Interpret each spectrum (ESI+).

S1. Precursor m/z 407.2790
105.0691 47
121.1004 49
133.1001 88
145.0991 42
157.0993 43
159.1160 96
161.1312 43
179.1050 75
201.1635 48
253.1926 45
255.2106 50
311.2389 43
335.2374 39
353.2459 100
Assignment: C24H39O5+; most likely C24H38O5 as [M+H]+. No structure assigned. Class: Steroids and steroid derivatives. Estimated probability 0.94. RT = 250 s.
Fragment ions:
  353.2459 = C24H33O2+ loss of 3 H2O
  255.2106 = C19H27+ loss of C5H12O5
  201.1635 = C15H21+
  179.1050 = C11H15O2+
  161.1312 = C12H17+
  159.1160 = C12H15+
  133.1001 = C10H13+
  121.1004 = C9H13+
  105.0691 = C8H9+

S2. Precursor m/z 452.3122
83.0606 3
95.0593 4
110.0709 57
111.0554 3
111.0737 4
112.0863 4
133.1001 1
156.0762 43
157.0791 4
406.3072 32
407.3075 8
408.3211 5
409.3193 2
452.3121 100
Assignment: C24H42N3O5+; most likely C24H41N3O5 as [M+H]+. No structure assigned. Class: Carboxylic acids and derivatives. Estimated probability 0.94. RT = 256 s.
Fragment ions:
  452.3121 = C24H42N3O5+ (precursor)
  408.3211 = C23H42N3O3+ loss of CO2
  156.0762 = C6H10N3O2+
  112.0863 = C5H10N3+
  111.0554 = C5H7N2O+
  110.0709 = C5H8N3+
  95.0593 = C5H7N2+
  83.0606 = C4H7N2+
Ranked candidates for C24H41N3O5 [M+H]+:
  O=C(O)CCCCCCCCCCCCCCCCC(=O)NC(Cc1cnc[nH]1)C(=O)O (in silico), p=12%
  O=C(CCCCCCCC1OC1CCCCCCCCO)NC(Cc1cnc[nH]1)C(=O)O (in silico), p=4%
  other, p=84%

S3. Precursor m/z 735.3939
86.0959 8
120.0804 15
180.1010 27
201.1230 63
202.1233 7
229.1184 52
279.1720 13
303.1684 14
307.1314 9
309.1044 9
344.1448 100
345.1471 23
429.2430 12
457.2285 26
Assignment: C35H55N6O11+; most likely C35H54N6O11 as [M+H]+. No structure assigned. Estimated probability 0.93. RT = 257 s.
Fragment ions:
  307.1314 = C20H19O3+
  303.1684 = C17H23N2O3+
  279.1720 = C20H23O+
  229.1184 = C11H13N6+
  201.1230 = C9H17N2O3+
  180.1010 = C10H14NO2+
  120.0804 = C8H10N+
  86.0959 = C5H12N+

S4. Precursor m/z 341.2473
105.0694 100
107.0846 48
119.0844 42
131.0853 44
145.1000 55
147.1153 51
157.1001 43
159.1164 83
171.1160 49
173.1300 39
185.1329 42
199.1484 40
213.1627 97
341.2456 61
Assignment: Composition C23H33O2+; not identified further. Class: Steroids and steroid derivatives. Estimated probability 1.00. RT = 260 s.
Fragment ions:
  341.2456 = C23H33O2+ (precursor)
  213.1627 = C16H21+ loss of C7H12O2
  171.1160 = C13H15+ loss of C10H18O2
  159.1164 = C12H15+ loss of C11H18O2
  157.1001 = C12H13+ loss of C11H20O2
  147.1153 = C11H15+ loss of C12H18O2
  145.1000 = C11H13+ loss of C12H20O2
  131.0853 = C10H11+
  119.0844 = C9H11+
  107.0846 = C8H11+
  105.0694 = C8H9+

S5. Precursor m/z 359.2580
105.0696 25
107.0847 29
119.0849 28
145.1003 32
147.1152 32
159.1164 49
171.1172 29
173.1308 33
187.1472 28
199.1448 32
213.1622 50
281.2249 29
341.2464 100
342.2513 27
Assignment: Composition C23H35O3+; not identified further. Class: Steroids and steroid derivatives. Estimated probability 1.00. RT = 260 s.
Fragment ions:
  341.2464 = C23H33O2+ loss of H2O
  281.2249 = C21H29+ loss of C2H6O3
  213.1622 = C16H21+ loss of C7H14O3
  187.1472 = C14H19+ loss of C9H16O3
  173.1308 = C13H17+ loss of C10H18O3
  159.1164 = C12H15+
  147.1152 = C11H15+
  145.1003 = C11H13+
  119.0849 = C9H11+
  107.0847 = C8H11+
  105.0696 = C8H9+

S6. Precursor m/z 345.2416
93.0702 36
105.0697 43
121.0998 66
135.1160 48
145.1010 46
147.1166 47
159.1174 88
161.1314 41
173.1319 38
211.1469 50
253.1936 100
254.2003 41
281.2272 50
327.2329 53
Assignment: Composition C22H33O3+; not identified further. Estimated probability 1.00. RT = 263 s.
Fragment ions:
  253.1936 = C19H25+ loss of C3H8O3
  211.1469 = C16H19+ loss of C6H14O3
  173.1319 = C13H17+ loss of C9H16O3
  161.1314 = C12H17+ loss of C10H16O3
  147.1166 = C11H15+ loss of C11H18O3
  145.1010 = C11H13+
  135.1160 = C10H15+
  121.0998 = C9H13+
  105.0697 = C8H9+
  93.0702 = C7H9+
Ranked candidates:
  Dinorhyocholic acid, CC(C(=O)O)C1CCC2C3C(O)C(O)C4CC(O)CCC4(C)C3CCC12C as [M+H-2H2O]+, p=17%
  CC1C(=O)OC2CC3C4CCC5CC6OC6CC5(C)C4CCC3(C)C21 as [M+H]+, p=9%
  CC1C(=O)OC2CC3C4CCC5CC(O)C(O)CC5(C)C4CCC3(C)C21 as [M+H-H2O]+, p=7%
  CC(C(=O)O)C1CCC2C3CC(=O)C45CC4CCC5(C)C3CCC12C as [M+H]+, p=4%
  CC1C(=O)OC2CC3C4CCC5CC(=O)CCC5(C)C4CCC3(C)C21 as [M+H]+, p=4%
  other, p=59%

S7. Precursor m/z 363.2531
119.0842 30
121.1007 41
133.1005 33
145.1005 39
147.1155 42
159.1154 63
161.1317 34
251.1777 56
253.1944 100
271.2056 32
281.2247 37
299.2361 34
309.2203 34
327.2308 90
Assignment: Composition C22H35O4+; not identified further. Class: Steroids and steroid derivatives. Estimated probability 0.99. RT = 263 s.
Fragment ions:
  327.2308 = C22H31O2+ loss of 2 H2O
  309.2203 = C22H29O+ loss of 3 H2O
  299.2361 = C21H31O+ loss of CH2O2 + H2O
  281.2247 = C21H29+ loss of CH6O4
  271.2056 = C19H27O+ loss of C3H8O3
  253.1944 = C19H25+ loss of C3H10O4
  251.1777 = C19H23+ loss of C3H12O4
  161.1317 = C12H17+
  159.1154 = C12H15+
  147.1155 = C11H15+
  145.1005 = C11H13+
  133.1005 = C10H13+
  121.1007 = C9H13+
  119.0842 = C9H11+

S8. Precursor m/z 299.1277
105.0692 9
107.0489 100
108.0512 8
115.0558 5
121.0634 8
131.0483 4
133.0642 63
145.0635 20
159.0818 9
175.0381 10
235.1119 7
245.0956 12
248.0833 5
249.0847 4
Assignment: C18H18O4, [M+H]+: Enterolactone or an isomer (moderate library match). O=C1OCC(Cc2cccc(O)c2)C1Cc1cccc(O)c1. Compound class: Lignans, neolignans and related compounds > Furanoid lignans. RT = 267 s.
Fragment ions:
  245.0956 = C18H13O+ loss of 3 H2O
  145.0635 = C10H9O+ loss of C8H10O3
  133.0642 = C9H9O+ loss of C9H10O3
  131.0483 = C9H7O+ loss of C9H12O3
  121.0634 = C8H9O+ loss of C10H10O3
  107.0489 = C7H7O+ loss of C11H12O3
  105.0692 = C8H9+ loss of C10H10O4

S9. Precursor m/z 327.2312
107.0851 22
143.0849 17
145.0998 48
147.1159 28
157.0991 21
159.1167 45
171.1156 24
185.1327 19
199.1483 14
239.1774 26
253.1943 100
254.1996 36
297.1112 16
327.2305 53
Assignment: Composition C22H31O2+; not identified further. Estimated probability 0.99. RT = 284 s.
Fragment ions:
  327.2305 = C22H31O2+ (precursor)
  253.1943 = C19H25+ loss of C3H6O2
  239.1774 = C18H23+ loss of C4H8O2
  171.1156 = C13H15+ loss of C9H16O2
  159.1167 = C12H15+ loss of C10H16O2
  147.1159 = C11H15+ loss of C11H16O2
  145.0998 = C11H13+ loss of C11H18O2
  143.0849 = C11H11+ loss of C11H20O2
  107.0851 = C8H11+

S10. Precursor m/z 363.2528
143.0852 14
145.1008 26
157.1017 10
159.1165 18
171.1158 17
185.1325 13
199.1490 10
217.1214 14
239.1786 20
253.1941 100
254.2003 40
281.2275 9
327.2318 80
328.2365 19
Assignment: Composition C22H35O4+; not identified further. Class: Steroids and steroid derivatives. Estimated probability 0.99. RT = 285 s.
Fragment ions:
  327.2318 = C22H31O2+ loss of 2 H2O
  253.1941 = C19H25+ loss of C3H10O4
  217.1214 = C14H17O2+ loss of C8H18O2
  185.1325 = C14H17+ loss of C8H18O4
  171.1158 = C13H15+ loss of C9H20O4
  159.1165 = C12H15+
  145.1008 = C11H13+
  143.0852 = C11H11+
Ranked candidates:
  Bisnorcholic acid, CC(C(=O)O)C1CCC2C3C(O)CC4CC(O)CCC4(C)C3CC(O)C12C as [M+H-H2O]+, p=41%
  Dinoravicholic acid, CC(C(=O)O)C1C(O)CC2C3C(O)CC4CC(O)CCC4(C)C3CCC21C as [M+H-H2O]+, p=12%
  CC1C(=O)OC2CC3C4CCC5CC(O)CCC5(C)C4CC(O)C3(C)C21 as [M+H]+, p=4%
  other, p=43%

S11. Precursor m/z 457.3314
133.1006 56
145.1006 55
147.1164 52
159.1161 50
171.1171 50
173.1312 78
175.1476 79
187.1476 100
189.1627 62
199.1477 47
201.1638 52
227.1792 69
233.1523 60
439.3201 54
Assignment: C29H45O4+; most likely C29H44O4 as [M+H]+. No structure assigned. Estimated probability 0.86. RT = 315 s.
Fragment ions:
  439.3201 = C29H43O3+ loss of H2O
  233.1523 = C15H21O2+
  227.1792 = C17H23+
  199.1477 = C15H19+
  189.1627 = C14H21+
  187.1476 = C14H19+
  175.1476 = C13H19+
  173.1312 = C13H17+
  159.1161 = C12H15+
  147.1164 = C11H15+
  145.1006 = C11H13+
  133.1006 = C10H13+
Ranked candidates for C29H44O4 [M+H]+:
  30-Norhederagenin, C=C1CCC2(C(=O)O)CCC3(C)C(=CCC4C5(C)CCC(O)C(C)(CO)C5CCC43C)C2C1, p=17%
  other, p=83%

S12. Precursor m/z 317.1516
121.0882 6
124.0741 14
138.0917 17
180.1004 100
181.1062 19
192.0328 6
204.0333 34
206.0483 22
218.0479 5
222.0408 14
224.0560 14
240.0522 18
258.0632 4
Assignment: No confident match or formula. RT = 318 s

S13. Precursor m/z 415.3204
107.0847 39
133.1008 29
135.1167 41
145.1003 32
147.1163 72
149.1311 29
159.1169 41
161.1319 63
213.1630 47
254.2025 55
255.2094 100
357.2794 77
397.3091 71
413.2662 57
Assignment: Composition C27H43O3+; not identified further. Class: Steroids and steroid derivatives. Estimated probability 1.00. RT = 322 s.
Fragment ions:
  397.3091 = C27H41O2+ loss of H2O
  255.2094 = C19H27+ loss of C8H16O3
  254.2025 = C19H26+•
  213.1630 = C16H21+
  161.1319 = C12H17+
  159.1169 = C12H15+
  149.1311 = C11H17+
  147.1163 = C11H15+
  145.1003 = C11H13+
  135.1167 = C10H15+
  133.1008 = C10H13+
  107.0847 = C8H11+

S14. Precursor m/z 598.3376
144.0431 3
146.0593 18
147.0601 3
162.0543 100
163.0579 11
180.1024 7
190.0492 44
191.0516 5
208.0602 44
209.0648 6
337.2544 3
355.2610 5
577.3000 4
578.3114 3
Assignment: Unknown. RT = 326 s

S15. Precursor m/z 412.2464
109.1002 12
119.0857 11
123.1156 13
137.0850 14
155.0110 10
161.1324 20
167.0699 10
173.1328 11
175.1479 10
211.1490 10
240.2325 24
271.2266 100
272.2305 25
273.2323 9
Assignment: Level 3: LPE 13:0 | C18H38NO7P | [M+H]+. RT = 326 s.
Fragment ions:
  271.2266 = C16H31O3+ loss of C2H8NO4P
  175.1479 = C13H19+
  167.0699 = C9H11O3+
  161.1324 = C12H17+
  123.1156 = C9H15+
  119.0857 = C9H11+
  109.1002 = C8H13+

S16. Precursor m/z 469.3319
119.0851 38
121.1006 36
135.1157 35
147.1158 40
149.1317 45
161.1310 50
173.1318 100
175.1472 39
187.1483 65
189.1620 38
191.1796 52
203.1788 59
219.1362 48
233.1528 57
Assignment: Composition C30H45O4+; not identified further. Class: Prenol lipids. Estimated probability 1.00. RT = 341 s.
Fragment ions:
  233.1528 = C15H21O2+
  219.1362 = C14H19O2+
  203.1788 = C15H23+
  189.1620 = C14H21+
  175.1472 = C13H19+
  173.1318 = C13H17+
  161.1310 = C12H17+
  149.1317 = C11H17+
  147.1158 = C11H15+
  135.1157 = C10H15+
  121.1006 = C9H13+
  119.0851 = C9H11+

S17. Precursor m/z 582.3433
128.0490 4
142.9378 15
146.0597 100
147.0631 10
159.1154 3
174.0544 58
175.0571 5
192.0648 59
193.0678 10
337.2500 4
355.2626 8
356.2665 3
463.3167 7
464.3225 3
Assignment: C34H48NO7+; most likely C34H47NO7 as [M+H]+. No structure assigned. Class: Steroids and steroid derivatives. Estimated probability 0.94. RT = 341 s.
Fragment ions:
  463.3167 = C31H43O3+ loss of C3H5NO4
  355.2626 = C24H35O2+
  337.2500 = C24H33O+
  192.0648 = C10H10NO3+
  174.0544 = C10H8NO2+
  146.0597 = C9H8NO+
  128.0490 = C9H6N+
Ranked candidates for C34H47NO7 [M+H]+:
  CC(CCC(=O)O)C1CCC2C3C(O)CC4CC(OC(=O)CC5C(=O)Nc6ccccc65)CCC4(C)C3CC(O)C12C (in silico), p=17%
  other, p=83%

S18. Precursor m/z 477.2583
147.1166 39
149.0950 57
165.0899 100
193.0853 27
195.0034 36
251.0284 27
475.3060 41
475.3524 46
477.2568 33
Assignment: Unassigned. RT = 390 s

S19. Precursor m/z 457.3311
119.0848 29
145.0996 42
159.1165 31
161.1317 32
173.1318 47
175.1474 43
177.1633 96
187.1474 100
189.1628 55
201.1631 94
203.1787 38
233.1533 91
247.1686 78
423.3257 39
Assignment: C29H45O4+; most likely C29H44O4 as [M+H]+. No structure assigned. Estimated probability 0.81. RT = 395 s.
Fragment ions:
  247.1686 = C16H23O2+
  233.1533 = C15H21O2+
  203.1787 = C15H23+
  201.1631 = C15H21+
  189.1628 = C14H21+
  187.1474 = C14H19+
  177.1633 = C13H21+
  175.1474 = C13H19+
  173.1318 = C13H17+
  161.1317 = C12H17+
  159.1165 = C12H15+
  145.0996 = C11H13+
  119.0848 = C9H11+
Ranked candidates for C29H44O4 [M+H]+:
  30-Norhederagenin, C=C1CCC2(C(=O)O)CCC3(C)C(=CCC4C5(C)CCC(O)C(C)(CO)C5CCC43C)C2C1, p=9%
  CC1CCCC2(C(=O)O)CCC3(C)C(=CCC4C5(C)CC(O)C(=O)C(C)(C)C5CCC43C)C12, p=4%
  other, p=87%

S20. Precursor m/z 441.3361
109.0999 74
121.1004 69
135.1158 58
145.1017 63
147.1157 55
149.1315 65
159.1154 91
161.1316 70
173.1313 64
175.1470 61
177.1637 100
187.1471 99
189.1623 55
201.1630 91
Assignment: Composition C29H45O3+; not identified further. Class: Prenol lipids. Estimated probability 1.00. RT = 404 s.
Fragment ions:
  201.1630 = C15H21+
  189.1623 = C14H21+
  187.1471 = C14H19+
  177.1637 = C13H21+
  175.1470 = C13H19+
  173.1313 = C13H17+
  161.1316 = C12H17+
  159.1154 = C12H15+
  149.1315 = C11H17+
  147.1157 = C11H15+
  135.1158 = C10H15+
  121.1004 = C9H13+
  109.0999 = C8H13+

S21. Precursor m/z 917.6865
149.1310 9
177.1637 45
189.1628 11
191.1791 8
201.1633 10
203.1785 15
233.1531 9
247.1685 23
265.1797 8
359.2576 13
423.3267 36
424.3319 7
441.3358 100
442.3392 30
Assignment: Composition C58H93O8+; not identified further. Estimated probability 0.94. RT = 405 s.
Fragment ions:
  441.3358 = C29H45O3+
  359.2576 = C23H35O3+
  265.1797 = C16H25O3+
  247.1685 = C16H23O2+
  233.1531 = C15H21O2+
  203.1785 = C15H23+
  201.1633 = C15H21+
  191.1791 = C14H23+
  189.1628 = C14H21+
  177.1637 = C13H21+
  149.1310 = C11H17+

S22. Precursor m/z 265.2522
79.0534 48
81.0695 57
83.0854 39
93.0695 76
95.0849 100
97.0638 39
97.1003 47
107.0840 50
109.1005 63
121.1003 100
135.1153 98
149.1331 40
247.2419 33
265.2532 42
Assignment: Composition C18H33O+; not identified further. Estimated probability 1.00. RT = 422 s.
Fragment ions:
  265.2532 = C18H33O+ (precursor)
  247.2419 = C18H31+ loss of H2O
  135.1153 = C10H15+ loss of C8H18O
  121.1003 = C9H13+ loss of C9H20O
  109.1005 = C8H13+ loss of C10H20O
  107.0840 = C8H11+ loss of C10H22O
  97.1003 = C7H13+ loss of C11H20O
  97.0638 = C6H9O+ loss of C12H24
  95.0849 = C7H11+ loss of C11H22O
  93.0695 = C7H9+ loss of C11H24O
  83.0854 = C6H11+ loss of C12H22O
  81.0695 = C6H9+ loss of C12H24O
  79.0534 = C6H7+ loss of C12H26O

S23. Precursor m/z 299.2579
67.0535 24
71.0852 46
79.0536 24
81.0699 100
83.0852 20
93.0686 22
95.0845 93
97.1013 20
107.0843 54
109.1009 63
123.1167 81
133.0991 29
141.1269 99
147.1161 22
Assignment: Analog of FA 18:2;O; mass difference +2.0157, +H2. (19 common, 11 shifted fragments) Likely C18H34O3, observed as [M+H]+. Treat the relationship as a lead only. RT = 434 s.
Fragment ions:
  147.1161 = C11H15+ loss of C7H20O3
  141.1269 = C9H17O+ loss of C9H18O2
  123.1167 = C9H15+ loss of C9H20O3
  109.1009 = C8H13+ loss of C10H22O3
  107.0843 = C8H11+ loss of C10H24O3
  97.1013 = C7H13+
  95.0845 = C7H11+
  93.0686 = C7H9+
  83.0852 = C6H11+
  81.0699 = C6H9+
  79.0536 = C6H7+
  71.0852 = C5H11+
  67.0535 = C5H7+

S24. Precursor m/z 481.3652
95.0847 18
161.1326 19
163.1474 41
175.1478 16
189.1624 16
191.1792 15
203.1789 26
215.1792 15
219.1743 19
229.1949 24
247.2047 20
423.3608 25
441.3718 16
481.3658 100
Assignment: The ion is best explained as C32H49O3+. RT = 437 s.
Fragment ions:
  481.3658 = C32H49O3+ (precursor)
  423.3608 = C30H47O+ loss of C2H2O2
  247.2047 = C17H27O+
  229.1949 = C17H25+
  219.1743 = C15H23O+
  215.1792 = C16H23+
  203.1789 = C15H23+
  191.1792 = C14H23+
  189.1624 = C14H21+
  175.1478 = C13H19+
  163.1474 = C12H19+
  161.1326 = C12H17+
  95.0847 = C7H11+

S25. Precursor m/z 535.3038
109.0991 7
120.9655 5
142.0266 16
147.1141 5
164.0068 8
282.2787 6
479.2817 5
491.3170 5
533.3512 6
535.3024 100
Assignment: Unassigned. RT = 481 s

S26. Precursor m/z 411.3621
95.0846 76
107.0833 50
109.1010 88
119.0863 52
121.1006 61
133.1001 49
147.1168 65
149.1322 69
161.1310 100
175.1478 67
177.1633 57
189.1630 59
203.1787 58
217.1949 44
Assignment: Composition C29H47O+; not identified further. Class: Steroids and steroid derivatives. Estimated probability 1.00. RT = 490 s.
Fragment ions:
  217.1949 = C16H25+ loss of C13H22O
  203.1787 = C15H23+
  189.1630 = C14H21+
  177.1633 = C13H21+
  175.1478 = C13H19+
  161.1310 = C12H17+
  149.1322 = C11H17+
  147.1168 = C11H15+
  133.1001 = C10H13+
  121.1006 = C9H13+
  109.1010 = C8H13+
  95.0846 = C7H11+

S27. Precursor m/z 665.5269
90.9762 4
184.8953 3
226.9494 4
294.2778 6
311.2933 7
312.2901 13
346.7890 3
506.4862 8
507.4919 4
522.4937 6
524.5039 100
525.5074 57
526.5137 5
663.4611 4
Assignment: C35H74N2O7P+; most likely C35H73N2O7P as [M+H]+. No structure assigned. Class: Organic phosphoric acids and derivatives. Estimated probability 0.98. RT = 536 s.
Fragment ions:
  311.2933 = C20H39O2+
  294.2778 = C19H36NO+

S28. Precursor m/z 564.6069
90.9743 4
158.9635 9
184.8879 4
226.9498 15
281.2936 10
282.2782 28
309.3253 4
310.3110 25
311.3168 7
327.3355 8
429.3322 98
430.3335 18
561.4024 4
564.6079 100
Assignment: Not annotated. RT = 586 s

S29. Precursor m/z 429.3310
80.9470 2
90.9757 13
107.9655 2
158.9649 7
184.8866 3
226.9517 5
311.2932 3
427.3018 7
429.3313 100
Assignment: Unknown. RT = 588 s

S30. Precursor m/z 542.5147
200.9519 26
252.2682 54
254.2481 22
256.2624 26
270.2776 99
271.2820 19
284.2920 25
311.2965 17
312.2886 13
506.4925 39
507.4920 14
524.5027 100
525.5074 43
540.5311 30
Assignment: C33H68NO4+; most likely C33H67NO4 as [M+H]+. No structure assigned. Class: Sphingolipids. Estimated probability 0.96. RT = 592 s.
Fragment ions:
  524.5027 = C33H66NO3+ loss of H2O
  506.4925 = C33H64NO2+ loss of 2 H2O
  312.2886 = C19H38NO2+
  270.2776 = C17H36NO+
  256.2624 = C16H34NO+
  252.2682 = C17H34N+

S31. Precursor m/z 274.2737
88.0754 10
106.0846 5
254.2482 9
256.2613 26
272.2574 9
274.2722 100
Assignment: C16H36NO2+; most likely C16H35NO2 as [M+H]+. No structure assigned. Estimated probability 0.97. RT = 636 s.
Fragment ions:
  274.2722 = C16H36NO2+ (precursor)
  256.2613 = C16H34NO+ loss of H2O
  88.0754 = C4H10NO+ loss of C12H26O
Ranked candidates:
  Lauryldiethanolamine, CCCCCCCCCCCCN(CCO)CCO as [M+H]+, p=44%
  Palmitic acid, CCCCCCCCCCCCCCCC(=O)O as [M+NH4]+, p=3%
  other, p=53%

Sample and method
Source: Mus musculus
Instrument: maXis
Health: healthy
Extract: 50% methanol
Method: C18 reverse phase, positive ESI, Bruker maXis Impact
Sex: female
Material: feces
Time: day 10
Treatment: Salmonella infection
Dataset: SEED - Mouse Fecal Samples
Keywords: mouse, fecal, CMI, SEED
